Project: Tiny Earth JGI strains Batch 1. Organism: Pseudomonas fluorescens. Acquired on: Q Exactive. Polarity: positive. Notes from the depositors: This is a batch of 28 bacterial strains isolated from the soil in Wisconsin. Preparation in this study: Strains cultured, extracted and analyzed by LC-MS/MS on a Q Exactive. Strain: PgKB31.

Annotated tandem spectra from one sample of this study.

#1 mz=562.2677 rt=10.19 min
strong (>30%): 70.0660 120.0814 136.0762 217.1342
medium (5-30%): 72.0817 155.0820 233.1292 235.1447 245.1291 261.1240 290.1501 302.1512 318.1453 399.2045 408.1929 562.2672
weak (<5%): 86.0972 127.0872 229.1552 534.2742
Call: Ion C30H36N5O6+, likely [M+H]+ of C30H35N5O6; structure open. Likely class: Carboxylic acids and derivatives.
Assigned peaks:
  70.0660 = C4H8N+
  72.0817 = C4H10N+
  86.0972 = C5H12N+
  120.0814 = C8H10N+
  127.0872 = C6H11N2O+
  136.0762 = C8H10NO+
  155.0820 = C7H11N2O2+
  217.1342 = C13H17N2O+
  229.1552 = C11H21N2O3+
  233.1292 = C13H17N2O2+
  235.1447 = C13H19N2O2+
  245.1291 = C14H17N2O2+
  261.1240 = C14H17N2O3+
  290.1501 = C15H20N3O3+
  302.1512 = C16H20N3O3+
  318.1453 = C16H20N3O4+
  399.2045 = C21H27N4O4+
  408.1929 = C23H26N3O4+
  534.2742 = C29H36N5O5+ loss of CO
  562.2672 = C30H36N5O6+ precursor

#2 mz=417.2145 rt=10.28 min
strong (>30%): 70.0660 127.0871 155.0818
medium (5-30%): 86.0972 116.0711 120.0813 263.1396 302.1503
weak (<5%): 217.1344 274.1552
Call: Ion C21H29N4O5+, likely [M+H]+ of C21H28N4O5; structure open. Likely class: Polypeptides.
Candidates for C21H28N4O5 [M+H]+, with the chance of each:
  0.21 NCC(=O)N1CCCC1C(=O)NC(Cc1ccccc1)C(=O)N1CCCC1C(=O)O (in silico)
  0.79 something else
Assigned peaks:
  70.0660 = C4H8N+
  86.0972 = C5H12N+
  116.0711 = C5H10NO2+
  120.0813 = C8H10N+
  127.0871 = C6H11N2O+
  155.0818 = C7H11N2O2+
  263.1396 = C14H19N2O3+
  302.1503 = C16H20N3O3+

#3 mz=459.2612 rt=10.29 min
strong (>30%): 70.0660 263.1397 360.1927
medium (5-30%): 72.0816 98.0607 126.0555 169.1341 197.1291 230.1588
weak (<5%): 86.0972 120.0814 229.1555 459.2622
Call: Ion C24H35N4O5+, likely [M+H]+ of C24H34N4O5; structure open. Likely class: Polypeptides.
Candidates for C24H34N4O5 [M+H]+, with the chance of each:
  0.22 CC(C)C(N)C(=O)N1CCCC1C(=O)N1CCCC1C(=O)NC(Cc1ccccc1)C(=O)O (in silico)
  0.78 something else
Assigned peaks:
  70.0660 = C4H8N+
  72.0816 = C4H10N+
  98.0607 = C5H8NO+
  120.0814 = C8H10N+
  126.0555 = C6H8NO2+
  169.1341 = C9H17N2O+
  197.1291 = C10H17N2O2+
  229.1555 = C11H21N2O3+
  263.1397 = C14H19N2O3+
  360.1927 = C19H26N3O4+ loss of C5H9NO
  459.2622 = C24H35N4O5+ precursor

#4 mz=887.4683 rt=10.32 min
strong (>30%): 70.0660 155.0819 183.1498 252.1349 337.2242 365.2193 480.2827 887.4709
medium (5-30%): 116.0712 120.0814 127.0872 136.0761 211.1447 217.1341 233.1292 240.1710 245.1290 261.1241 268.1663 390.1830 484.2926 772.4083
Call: Ion C46H63N8O10+, likely [M+H]+ of C46H62N8O10; structure open. Likely class: Carboxylic acids and derivatives.
Candidates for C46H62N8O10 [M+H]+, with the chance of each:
  0.49 CCC(C)C(NC(=O)C1CCCN1C(=O)CNC(=O)C1CCCN1C(=O)C(Cc1ccccc1)NC(=O)C1CCCN1C(=O)C(N)Cc1ccc(O)cc1)C(=O)N1CCCC1C(=O)O
  0.04 CC(C)CC(NC(=O)C1CCCN1C(=O)CNC(=O)C1CCCN1C(=O)C(Cc1ccccc1)NC(=O)C1CCCN1C(=O)C(N)Cc1ccc(O)cc1)C(=O)N1CCCC1C(=O)O (in silico)
  0.47 something else
Assigned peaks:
  70.0660 = C4H8N+
  116.0712 = C5H10NO2+
  120.0814 = C8H10N+
  127.0872 = C6H11N2O+
  136.0761 = C8H10NO+
  155.0819 = C7H11N2O2+
  183.1498 = C10H19N2O+
  211.1447 = C11H19N2O2+
  217.1341 = C13H17N2O+
  233.1292 = C13H17N2O2+
  240.1710 = C12H22N3O2+
  245.1290 = C14H17N2O2+
  252.1349 = C12H18N3O3+
  261.1241 = C14H17N2O3+
  268.1663 = C13H22N3O3+
  390.1830 = C23H24N3O3+
  887.4709 = C46H63N8O10+ precursor

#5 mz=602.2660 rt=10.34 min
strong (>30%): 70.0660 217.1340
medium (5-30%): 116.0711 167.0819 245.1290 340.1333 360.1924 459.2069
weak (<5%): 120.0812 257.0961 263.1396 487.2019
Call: Ion C29H40N5O7S+, likely [M+H]+ of C29H39N5O7S; structure open. Likely class: Polypeptides.
Candidates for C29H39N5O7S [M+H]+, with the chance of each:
  0.21 CSCCC(NC(=O)C1CCC(=O)N1)C(=O)N1CCCC1C(=O)NC(Cc1ccccc1)C(=O)N1CCCC1C(=O)O (in silico)
  0.79 something else
Assigned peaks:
  70.0660 = C4H8N+
  116.0711 = C5H10NO2+
  167.0819 = C8H11N2O2+
  217.1340 = C13H17N2O+
  245.1290 = C14H17N2O2+
  263.1396 = C14H19N2O3+
  340.1333 = C15H22N3O4S+
  459.2069 = C23H31N4O4S+

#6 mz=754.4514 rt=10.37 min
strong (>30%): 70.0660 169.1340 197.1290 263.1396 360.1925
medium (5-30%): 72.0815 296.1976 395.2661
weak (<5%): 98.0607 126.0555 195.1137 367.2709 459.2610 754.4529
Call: Ion C39H60N7O8+, likely [M+H]+ of C39H59N7O8; structure open. Likely class: Polypeptides.
Candidates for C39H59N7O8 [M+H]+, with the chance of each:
  0.08 CC(C)C(NC(=O)C1CCCN1)C(=O)NC(C(=O)NC(C(=O)N1CCCC1C(=O)N1CCCC1C(=O)NC(Cc1ccccc1)C(=O)O)C(C)C)C(C)C (in silico)
  0.04 CC(C)C(N)C(=O)N1CCCC1C(=O)NC(C(=O)NC(C(=O)N1CCCC1C(=O)N1CCCC1C(=O)NC(Cc1ccccc1)C(=O)O)C(C)C)C(C)C (in silico)
  0.88 something else
Assigned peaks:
  70.0660 = C4H8N+
  72.0815 = C4H10N+
  169.1340 = C9H17N2O+
  197.1290 = C10H17N2O2+
  263.1396 = C14H19N2O3+
  296.1976 = C15H26N3O3+
  360.1925 = C19H26N3O4+
  754.4529 = C39H60N7O8+ precursor

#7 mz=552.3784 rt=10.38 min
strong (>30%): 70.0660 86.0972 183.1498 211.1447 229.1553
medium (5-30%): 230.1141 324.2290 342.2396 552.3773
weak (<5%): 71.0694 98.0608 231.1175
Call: Ion C28H50N5O6+, likely [M+H]+ of C28H49N5O6; structure open. Likely class: Carboxylic acids and derivatives.
Candidates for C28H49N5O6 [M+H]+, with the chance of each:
  0.23 CC(C)CC(N)C(=O)N1CCCC1C(=O)NC(CC(C)C)C(=O)N1CCCC1C(=O)NC(CC(C)C)C(=O)O
  0.08 CCC(C)C(N)C(=O)N1CCCC1C(=O)NC(C(=O)N1CCCC1C(=O)NC(C(=O)O)C(C)CC)C(C)CC (in silico)
  0.69 something else
Assigned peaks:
  70.0660 = C4H8N+
  86.0972 = C5H12N+
  183.1498 = C10H19N2O+
  211.1447 = C11H19N2O2+
  229.1553 = C11H21N2O3+
  230.1141 = C9H16N3O4+
  324.2290 = C17H30N3O3+
  342.2396 = C17H32N3O4+
  552.3773 = C28H50N5O6+ precursor

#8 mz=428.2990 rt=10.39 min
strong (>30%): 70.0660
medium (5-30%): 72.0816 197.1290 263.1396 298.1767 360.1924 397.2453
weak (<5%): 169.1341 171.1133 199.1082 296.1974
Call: Unassigned.
